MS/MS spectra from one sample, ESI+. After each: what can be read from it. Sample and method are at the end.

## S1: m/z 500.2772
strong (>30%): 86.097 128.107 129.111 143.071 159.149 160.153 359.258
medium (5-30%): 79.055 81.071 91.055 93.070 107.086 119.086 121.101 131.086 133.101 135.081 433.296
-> Fragments are those of a lysophosphatidylethanolamine. Mass fits LPE 20:5, C25H42NO7P, as [M+H]+. Eluted at 582 s.
Assigned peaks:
- m/z 359.258 C23H35O3+ (loss of C2H8NO4P)
- m/z 143.071 C7H11O3+
- m/z 135.081 C9H11O+
- m/z 131.086 C10H11+
- m/z 128.107 C7H14NO+
- m/z 119.086 C9H11+
- m/z 107.086 C8H11+
- m/z 93.070 C7H9+
- m/z 91.055 C7H7+
- m/z 81.071 C6H9+
- m/z 79.055 C6H7+

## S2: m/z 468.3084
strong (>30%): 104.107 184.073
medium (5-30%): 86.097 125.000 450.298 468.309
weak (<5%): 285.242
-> Lipid: LPC 14:0 (C22H46NO7P, [M+H]+). The spectrum gives chain length, not branching or attachment site. Eluted at 583 s.
Assigned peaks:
- m/z 468.309 precursor
- m/z 450.298 C22H45NO6P+ (loss of H2O)
- m/z 285.242 C17H33O3+ (loss of C5H14NO4P)
- m/z 184.073 C5H15NO4P+
- m/z 125.000 C2H6O4P+
- m/z 104.107 C5H14NO+
- m/z 86.097 C5H12N+

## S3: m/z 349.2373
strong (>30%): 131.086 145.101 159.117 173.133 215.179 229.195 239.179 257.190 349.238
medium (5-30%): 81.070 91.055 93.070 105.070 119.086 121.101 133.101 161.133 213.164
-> Composition C21H33O4+; not identified further. Confidence 1.00. Eluted at 584 s.
Assigned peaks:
- m/z 349.238 precursor
- m/z 257.190 C18H25O+ (loss of C3H8O3)
- m/z 239.179 C18H23+ (loss of C3H10O4)
- m/z 229.195 C17H25+ (loss of C4H8O4)
- m/z 215.179 C16H23+ (loss of C5H10O4)
- m/z 213.164 C16H21+ (loss of C5H12O4)
- m/z 173.133 C13H17+ (loss of C8H16O4)
- m/z 161.133 C12H17+ (loss of C9H16O4)
- m/z 159.117 C12H15+ (loss of C9H18O4)
- m/z 131.086 C10H11+
- m/z 119.086 C9H11+
- m/z 105.070 C8H9+
- m/z 93.070 C7H9+
- m/z 91.055 C7H7+
- m/z 81.070 C6H9+

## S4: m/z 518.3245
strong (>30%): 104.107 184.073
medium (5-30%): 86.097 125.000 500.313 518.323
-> LPC 18:3, C26H48NO7P, [M+H]+; lysophosphatidylcholine by its class-specific fragments. Eluted at 584 s.
Assigned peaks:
- m/z 518.323 precursor
- m/z 184.073 C5H15NO4P+
- m/z 125.000 C2H6O4P+
- m/z 104.107 C5H14NO+
- m/z 86.097 C5H12N+

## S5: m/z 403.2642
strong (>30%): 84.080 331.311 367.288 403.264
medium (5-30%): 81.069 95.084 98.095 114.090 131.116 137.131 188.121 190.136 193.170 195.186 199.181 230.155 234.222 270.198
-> Unknown. Eluted at 585 s.

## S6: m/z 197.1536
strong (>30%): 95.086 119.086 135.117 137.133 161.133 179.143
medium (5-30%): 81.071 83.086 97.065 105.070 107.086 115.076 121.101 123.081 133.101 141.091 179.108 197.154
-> Composition C12H21O2+; not identified further. Confidence 1.00. Eluted at 586 s.
Assigned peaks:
- m/z 197.154 precursor
- m/z 179.143 C12H19O+ (loss of H2O)
- m/z 161.133 C12H17+ (loss of 2 H2O)
- m/z 141.091 C8H13O2+ (loss of C4H8)
- m/z 137.133 C10H17+ (loss of C2H4O2)
- m/z 135.117 C10H15+ (loss of C2H6O2)
- m/z 123.081 C8H11O+ (loss of C4H10O)
- m/z 119.086 C9H11+ (loss of C3H10O2)
- m/z 115.076 C6H11O2+ (loss of C6H10)
- m/z 107.086 C8H11+ (loss of C4H10O2)
- m/z 105.070 C8H9+ (loss of C4H12O2)
- m/z 97.065 C6H9O+ (loss of C6H12O)
- m/z 95.086 C7H11+ (loss of C5H10O2)
- m/z 83.086 C6H11+ (loss of C6H10O2)
- m/z 81.071 C6H9+ (loss of C6H12O2)

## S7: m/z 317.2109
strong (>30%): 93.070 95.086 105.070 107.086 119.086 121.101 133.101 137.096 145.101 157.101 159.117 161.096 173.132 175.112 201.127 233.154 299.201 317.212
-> Composition C20H29O3+; not identified further. Confidence 1.00. Eluted at 587 s.
Assigned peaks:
- m/z 317.212 precursor
- m/z 299.201 C20H27O2+ (loss of H2O)
- m/z 233.154 C15H21O2+ (loss of C5H8O)
- m/z 201.127 C14H17O+ (loss of C6H12O2)
- m/z 175.112 C12H15O+ (loss of C8H14O2)
- m/z 173.132 C13H17+ (loss of C7H12O3)
- m/z 161.096 C11H13O+ (loss of C9H16O2)
- m/z 159.117 C12H15+ (loss of C8H14O3)
- m/z 157.101 C12H13+ (loss of C8H16O3)
- m/z 137.096 C9H13O+ (loss of C11H16O2)
- m/z 119.086 C9H11+ (loss of C11H18O3)
- m/z 107.086 C8H11+
- m/z 105.070 C8H9+
- m/z 95.086 C7H11+
- m/z 93.070 C7H9+

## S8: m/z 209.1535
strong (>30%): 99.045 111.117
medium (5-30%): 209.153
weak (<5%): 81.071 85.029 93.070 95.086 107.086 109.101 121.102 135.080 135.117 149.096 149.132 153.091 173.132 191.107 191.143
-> Composition C13H21O2+; not identified further. Confidence 1.00. Eluted at 588 s.
Assigned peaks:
- m/z 209.153 precursor
- m/z 111.117 C8H15+ (loss of C5H6O2)
- m/z 107.086 C8H11+ (loss of C5H10O2)
- m/z 99.045 C5H7O2+ (loss of C8H14)

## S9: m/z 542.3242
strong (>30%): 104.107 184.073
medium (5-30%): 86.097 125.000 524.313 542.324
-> Level 3: LPC 20:5 | C28H48NO7P | [M+H]+. Double-bond position and branching are not determined. Eluted at 588 s.
Assigned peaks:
- m/z 542.324 precursor
- m/z 184.073 C5H15NO4P+
- m/z 125.000 C2H6O4P+
- m/z 104.107 C5H14NO+
- m/z 86.097 C5H12N+

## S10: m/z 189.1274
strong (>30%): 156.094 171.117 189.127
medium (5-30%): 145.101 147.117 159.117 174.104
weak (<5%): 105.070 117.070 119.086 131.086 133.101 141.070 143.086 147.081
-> Composition C13H17O+; not identified further. Confidence 1.00. Eluted at 589 s.
Assigned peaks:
- m/z 189.127 precursor
- m/z 171.117 C13H15+ (loss of H2O)
- m/z 159.117 C12H15+ (loss of CH2O)
- m/z 156.094 C12H12+•
- m/z 147.117 C11H15+ (loss of C2H2O)
- m/z 147.081 C10H11O+ (loss of C3H6)
- m/z 143.086 C11H11+ (loss of C2H6O)
- m/z 119.086 C9H11+ (loss of C4H6O)
- m/z 105.070 C8H9+ (loss of C5H8O)

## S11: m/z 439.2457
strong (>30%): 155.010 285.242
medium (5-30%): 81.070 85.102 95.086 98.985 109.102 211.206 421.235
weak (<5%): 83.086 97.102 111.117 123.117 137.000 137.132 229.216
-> Composition C20H40O8P+; not identified further. Likely class: Glycerophospholipids. Confidence 0.97. Eluted at 589 s.
Assigned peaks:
- m/z 285.242 C17H33O3+ (loss of C3H7O5P)
- m/z 211.206 C14H27O+
- m/z 155.010 C3H8O5P+
- m/z 137.000 C3H6O4P+
- m/z 123.117 C9H15+
- m/z 109.102 C8H13+
- m/z 98.985 H4O4P+
- m/z 95.086 C7H11+
- m/z 85.102 C6H13+
- m/z 81.070 C6H9+

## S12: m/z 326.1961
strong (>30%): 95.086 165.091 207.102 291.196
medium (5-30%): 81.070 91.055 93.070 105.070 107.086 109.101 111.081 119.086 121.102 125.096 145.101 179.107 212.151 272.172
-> Composition C17H28NO5+; not identified further. Confidence 0.96. Eluted at 589 s.
Assigned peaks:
- m/z 207.102 C12H15O3+ (loss of C5H13NO2)
- m/z 179.107 C11H15O2+ (loss of C6H13NO3)
- m/z 165.091 C10H13O2+ (loss of C7H15NO3)
- m/z 125.096 C8H13O+
- m/z 119.086 C9H11+
- m/z 111.081 C7H11O+
- m/z 109.101 C8H13+
- m/z 107.086 C8H11+
- m/z 105.070 C8H9+
- m/z 95.086 C7H11+
- m/z 93.070 C7H9+
- m/z 91.055 C7H7+
- m/z 81.070 C6H9+

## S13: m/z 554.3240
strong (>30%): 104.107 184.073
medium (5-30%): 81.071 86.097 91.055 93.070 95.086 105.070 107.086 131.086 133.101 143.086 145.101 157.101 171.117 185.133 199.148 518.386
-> [M+H]+ of LPC 21:6, C29H48NO7P (rule-based lipid annotation). Double-bond position and branching are not determined. Eluted at 592 s.
Assigned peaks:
- m/z 199.148 C15H19+
- m/z 185.133 C14H17+
- m/z 184.073 C5H15NO4P+
- m/z 171.117 C13H15+
- m/z 157.101 C12H13+
- m/z 143.086 C11H11+
- m/z 131.086 C10H11+
- m/z 107.086 C8H11+
- m/z 105.070 C8H9+
- m/z 104.107 C5H14NO+
- m/z 95.086 C7H11+
- m/z 93.070 C7H9+
- m/z 91.055 C7H7+
- m/z 86.097 C5H12N+
- m/z 81.071 C6H9+

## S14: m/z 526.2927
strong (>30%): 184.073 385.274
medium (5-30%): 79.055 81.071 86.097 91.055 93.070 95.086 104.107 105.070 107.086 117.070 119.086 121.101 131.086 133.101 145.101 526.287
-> Composition C27H45NO7P+; not identified further. Likely class: Glycerophospholipids. Confidence 0.99. Eluted at 597 s.
Assigned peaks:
- m/z 385.274 C25H37O3+ (loss of C2H8NO4P)
- m/z 184.073 C5H15NO4P+
- m/z 131.086 C10H11+
- m/z 119.086 C9H11+
- m/z 117.070 C9H9+
- m/z 107.086 C8H11+
- m/z 105.070 C8H9+
- m/z 104.107 C5H14NO+
- m/z 95.086 C7H11+
- m/z 93.070 C7H9+
- m/z 91.055 C7H7+
- m/z 86.097 C5H12N+
- m/z 81.071 C6H9+
- m/z 79.055 C6H7+

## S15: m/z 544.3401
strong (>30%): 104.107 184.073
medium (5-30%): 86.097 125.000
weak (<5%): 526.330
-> [M+H]+ of LPC 20:4, C28H50NO7P (rule-based lipid annotation). The chain is known only by its carbons and double bonds. Eluted at 598 s.
Assigned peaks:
- m/z 184.073 C5H15NO4P+
- m/z 125.000 C2H6O4P+
- m/z 104.107 C5H14NO+
- m/z 86.097 C5H12N+

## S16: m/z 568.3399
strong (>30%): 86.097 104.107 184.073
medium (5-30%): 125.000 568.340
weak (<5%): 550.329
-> Fragments are those of a lysophosphatidylcholine. Mass fits LPC 22:6, C30H50NO7P, as [M+H]+. The chain is known only by its carbons and double bonds. Eluted at 599 s.
Assigned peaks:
- m/z 568.340 precursor
- m/z 184.073 C5H15NO4P+
- m/z 125.000 C2H6O4P+
- m/z 104.107 C5H14NO+
- m/z 86.097 C5H12N+

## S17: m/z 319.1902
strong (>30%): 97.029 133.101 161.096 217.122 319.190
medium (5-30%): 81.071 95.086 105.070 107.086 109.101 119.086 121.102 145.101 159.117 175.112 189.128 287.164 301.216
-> Composition C19H27O4+; not identified further. May be an in-source fragment. Confidence 1.00. Eluted at 601 s.
Assigned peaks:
- m/z 319.190 precursor
- m/z 217.122 C14H17O2+ (loss of C5H10O2)
- m/z 189.128 C13H17O+ (loss of C6H10O3)
- m/z 175.112 C12H15O+ (loss of C7H12O3)
- m/z 161.096 C11H13O+ (loss of C8H14O3)
- m/z 159.117 C12H15+ (loss of C7H12O4)
- m/z 119.086 C9H11+
- m/z 109.101 C8H13+
- m/z 107.086 C8H11+
- m/z 105.070 C8H9+
- m/z 97.029 C5H5O2+
- m/z 95.086 C7H11+
- m/z 81.071 C6H9+

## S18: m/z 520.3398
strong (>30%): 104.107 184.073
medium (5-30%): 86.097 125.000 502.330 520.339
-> lysophosphatidylcholine; LPC 18:2; C26H50NO7P; [M+H]+. Eluted at 603 s.
Assigned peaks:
- m/z 520.339 precursor
- m/z 502.330 C26H49NO6P+ (loss of H2O)
- m/z 184.073 C5H15NO4P+
- m/z 125.000 C2H6O4P+
- m/z 104.107 C5H14NO+
- m/z 86.097 C5H12N+

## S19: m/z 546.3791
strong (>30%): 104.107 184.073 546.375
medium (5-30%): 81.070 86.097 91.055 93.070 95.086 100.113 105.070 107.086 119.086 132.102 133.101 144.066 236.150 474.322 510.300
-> lyso-DGTS or lyso-DGTA betaine lipid; LDGTS 22:6; C32H51NO6; [M+H]+. The chain is known only by its carbons and double bonds. Eluted at 604 s.
Assigned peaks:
- m/z 546.375 precursor
- m/z 474.322 C28H44NO5+ (loss of C4H8O)
- m/z 236.150 C10H22NO5+
- m/z 144.066 C6H10NO3+
- m/z 132.102 C6H14NO2+
- m/z 119.086 C9H11+
- m/z 107.086 C8H11+
- m/z 105.070 C8H9+
- m/z 100.113 C6H14N+
- m/z 95.086 C7H11+
- m/z 93.070 C7H9+
- m/z 91.055 C7H7+
- m/z 81.070 C6H9+

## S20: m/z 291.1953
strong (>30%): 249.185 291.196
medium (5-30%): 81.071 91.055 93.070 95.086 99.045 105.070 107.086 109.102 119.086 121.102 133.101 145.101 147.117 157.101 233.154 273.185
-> Composition C18H27O3+; not identified further. Confidence 1.00. Eluted at 607 s.
Assigned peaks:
- m/z 291.196 precursor
- m/z 273.185 C18H25O2+ (loss of H2O)
- m/z 249.185 C16H25O2+ (loss of C2H2O)
- m/z 233.154 C15H21O2+ (loss of C3H6O)
- m/z 157.101 C12H13+ (loss of C6H14O3)
- m/z 147.117 C11H15+ (loss of C7H12O3)
- m/z 119.086 C9H11+ (loss of C9H16O3)
- m/z 109.102 C8H13+ (loss of C10H14O3)
- m/z 107.086 C8H11+ (loss of C10H16O3)
- m/z 105.070 C8H9+ (loss of C10H18O3)
- m/z 99.045 C5H7O2+ (loss of C13H20O)
- m/z 95.086 C7H11+ (loss of C11H16O3)
- m/z 93.070 C7H9+ (loss of C11H18O3)
- m/z 91.055 C7H7+
- m/z 81.071 C6H9+

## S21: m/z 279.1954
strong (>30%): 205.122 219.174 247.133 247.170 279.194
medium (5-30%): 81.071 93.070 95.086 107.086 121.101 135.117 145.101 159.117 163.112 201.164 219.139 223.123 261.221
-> Composition C17H27O3+; not identified further. Confidence 1.00. Eluted at 610 s.
Assigned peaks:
- m/z 279.194 precursor
- m/z 247.170 C16H23O2+ (loss of CH4O)
- m/z 219.174 C15H23O+ (loss of C2H4O2)
- m/z 219.139 C14H19O2+ (loss of C3H8O)
- m/z 205.122 C13H17O2+ (loss of C4H10O)
- m/z 201.164 C15H21+ (loss of C2H6O3)
- m/z 163.112 C11H15O+ (loss of C6H12O2)
- m/z 159.117 C12H15+ (loss of C5H12O3)
- m/z 135.117 C10H15+ (loss of C7H12O3)
- m/z 107.086 C8H11+ (loss of C9H16O3)
- m/z 95.086 C7H11+ (loss of C10H16O3)
- m/z 93.070 C7H9+ (loss of C10H18O3)
- m/z 81.071 C6H9+ (loss of C11H18O3)

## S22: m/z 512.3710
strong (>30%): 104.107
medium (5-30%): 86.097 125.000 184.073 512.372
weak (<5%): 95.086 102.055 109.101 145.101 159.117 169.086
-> Composition C25H55NO7P+; not identified further. Likely class: Glycerophospholipids. Confidence 0.96. Eluted at 612 s.
Assigned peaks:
- m/z 512.372 precursor
- m/z 184.073 C5H15NO4P+
- m/z 125.000 C2H6O4P+
- m/z 104.107 C5H14NO+
- m/z 86.097 C5H12N+

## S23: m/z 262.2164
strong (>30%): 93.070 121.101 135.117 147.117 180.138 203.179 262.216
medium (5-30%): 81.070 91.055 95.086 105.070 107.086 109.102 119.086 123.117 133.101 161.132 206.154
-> Composition C17H28NO+; not identified further. Confidence 0.98. Eluted at 613 s.
Assigned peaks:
- m/z 262.216 precursor
- m/z 206.154 C13H20NO+ (loss of C4H8)
- m/z 203.179 C15H23+ (loss of C2H5NO)
- m/z 180.138 C11H18NO+ (loss of C6H10)
- m/z 161.132 C12H17+ (loss of C5H11NO)
- m/z 147.117 C11H15+ (loss of C6H13NO)
- m/z 135.117 C10H15+ (loss of C7H13NO)
- m/z 123.117 C9H15+ (loss of C8H13NO)
- m/z 119.086 C9H11+ (loss of C8H17NO)
- m/z 109.102 C8H13+ (loss of C9H15NO)
- m/z 107.086 C8H11+ (loss of C9H17NO)
- m/z 105.070 C8H9+ (loss of C9H19NO)
- m/z 95.086 C7H11+ (loss of C10H17NO)
- m/z 93.070 C7H9+ (loss of C10H19NO)
- m/z 91.055 C7H7+ (loss of C10H21NO)
- m/z 81.070 C6H9+ (loss of C11H19NO)

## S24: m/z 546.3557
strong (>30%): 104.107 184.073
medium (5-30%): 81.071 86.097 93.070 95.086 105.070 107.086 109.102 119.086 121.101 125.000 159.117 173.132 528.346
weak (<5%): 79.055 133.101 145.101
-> Level 3: LPC 20:3 | C28H52NO7P | [M+H]+. Eluted at 614 s.
Assigned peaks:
- m/z 528.346 C28H51NO6P+ (loss of H2O)
- m/z 184.073 C5H15NO4P+
- m/z 173.132 C13H17+
- m/z 159.117 C12H15+
- m/z 125.000 C2H6O4P+
- m/z 119.086 C9H11+
- m/z 109.102 C8H13+
- m/z 107.086 C8H11+
- m/z 105.070 C8H9+
- m/z 104.107 C5H14NO+
- m/z 95.086 C7H11+
- m/z 93.070 C7H9+
- m/z 86.097 C5H12N+
- m/z 81.071 C6H9+
- m/z 79.055 C6H7+

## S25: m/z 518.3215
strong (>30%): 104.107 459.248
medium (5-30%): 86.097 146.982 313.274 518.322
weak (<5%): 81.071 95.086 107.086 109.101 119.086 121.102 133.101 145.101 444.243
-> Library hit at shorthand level: LPC 16:0 | C24H50NO7P | [M+Na]+. (lysophosphatidylcholine). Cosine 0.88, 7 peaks. Eluted at 615 s.
Assigned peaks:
- m/z 518.322 precursor
- m/z 459.248 C21H41NaO7P+ (loss of C3H9N)
- m/z 313.274 C19H37O3+
- m/z 146.982 C2H5NaO4P+
- m/z 109.101 C8H13+
- m/z 104.107 C5H14NO+
- m/z 95.086 C7H11+
- m/z 86.097 C5H12N+
- m/z 81.071 C6H9+

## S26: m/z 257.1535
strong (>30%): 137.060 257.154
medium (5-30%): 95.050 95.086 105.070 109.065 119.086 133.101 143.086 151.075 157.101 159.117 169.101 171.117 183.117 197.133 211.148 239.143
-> Composition C17H21O2+; not identified further. Confidence 0.99. Eluted at 617 s.
Assigned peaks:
- m/z 257.154 precursor
- m/z 239.143 C17H19O+ (loss of H2O)
- m/z 211.148 C16H19+ (loss of CH2O2)
- m/z 197.133 C15H17+ (loss of C2H4O2)
- m/z 183.117 C14H15+ (loss of C3H6O2)
- m/z 171.117 C13H15+ (loss of C4H6O2)
- m/z 169.101 C13H13+ (loss of C4H8O2)
- m/z 159.117 C12H15+ (loss of C5H6O2)
- m/z 157.101 C12H13+ (loss of C5H8O2)
- m/z 151.075 C9H11O2+ (loss of C8H10)
- m/z 143.086 C11H11+ (loss of C6H10O2)
- m/z 137.060 C8H9O2+ (loss of C9H12)
- m/z 119.086 C9H11+ (loss of C8H10O2)
- m/z 109.065 C7H9O+ (loss of C10H12O)
- m/z 105.070 C8H9+ (loss of C9H12O2)
- m/z 95.086 C7H11+ (loss of C10H10O2)
- m/z 95.050 C6H7O+ (loss of C11H14O)

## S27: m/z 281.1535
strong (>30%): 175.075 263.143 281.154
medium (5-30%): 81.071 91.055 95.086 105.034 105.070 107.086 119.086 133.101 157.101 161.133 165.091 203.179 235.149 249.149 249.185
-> Composition C19H21O2+; not identified further. Confidence 0.99. Eluted at 618 s.
Assigned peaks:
- m/z 281.154 precursor
- m/z 263.143 C19H19O+ (loss of H2O)
- m/z 235.149 C18H19+ (loss of CH2O2)
- m/z 175.075 C11H11O2+ (loss of C8H10)
- m/z 165.091 C10H13O2+ (loss of C9H8)
- m/z 161.133 C12H17+ (loss of C7H4O2)
- m/z 157.101 C12H13+ (loss of C7H8O2)
- m/z 119.086 C9H11+ (loss of C10H10O2)
- m/z 107.086 C8H11+ (loss of C11H10O2)
- m/z 105.070 C8H9+ (loss of C11H12O2)
- m/z 105.034 C7H5O+ (loss of C12H16O)
- m/z 95.086 C7H11+ (loss of C12H10O2)
- m/z 91.055 C7H7+ (loss of C12H14O2)
- m/z 81.071 C6H9+

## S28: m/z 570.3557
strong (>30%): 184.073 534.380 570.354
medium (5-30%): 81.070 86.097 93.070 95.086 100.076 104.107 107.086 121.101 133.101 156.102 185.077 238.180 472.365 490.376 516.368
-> LPC 22:5, C30H52NO7P, [M+H]+; lysophosphatidylcholine by its class-specific fragments. Double-bond position and branching are not determined. Eluted at 618 s.
Assigned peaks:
- m/z 570.354 precursor
- m/z 238.180 C14H24NO2+
- m/z 184.073 C5H15NO4P+
- m/z 156.102 C8H14NO2+
- m/z 107.086 C8H11+
- m/z 104.107 C5H14NO+
- m/z 100.076 C5H10NO+
- m/z 95.086 C7H11+
- m/z 93.070 C7H9+
- m/z 86.097 C5H12N+
- m/z 81.070 C6H9+

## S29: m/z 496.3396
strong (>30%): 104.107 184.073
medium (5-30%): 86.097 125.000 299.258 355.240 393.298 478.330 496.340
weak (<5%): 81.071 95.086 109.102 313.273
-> [M+H]+ of LPC 16:0, C24H50NO7P (rule-based lipid annotation). The spectrum gives chain length, not branching or attachment site. Eluted at 620 s.
Assigned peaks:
- m/z 496.340 precursor
- m/z 478.330 C24H49NO6P+ (loss of H2O)
- m/z 299.258 C18H35O3+ (loss of C6H16NO4P)
- m/z 184.073 C5H15NO4P+
- m/z 125.000 C2H6O4P+
- m/z 104.107 C5H14NO+
- m/z 95.086 C7H11+
- m/z 86.097 C5H12N+

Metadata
Source given for the study: environmental samples
MS platform: Q Exactive
Preparation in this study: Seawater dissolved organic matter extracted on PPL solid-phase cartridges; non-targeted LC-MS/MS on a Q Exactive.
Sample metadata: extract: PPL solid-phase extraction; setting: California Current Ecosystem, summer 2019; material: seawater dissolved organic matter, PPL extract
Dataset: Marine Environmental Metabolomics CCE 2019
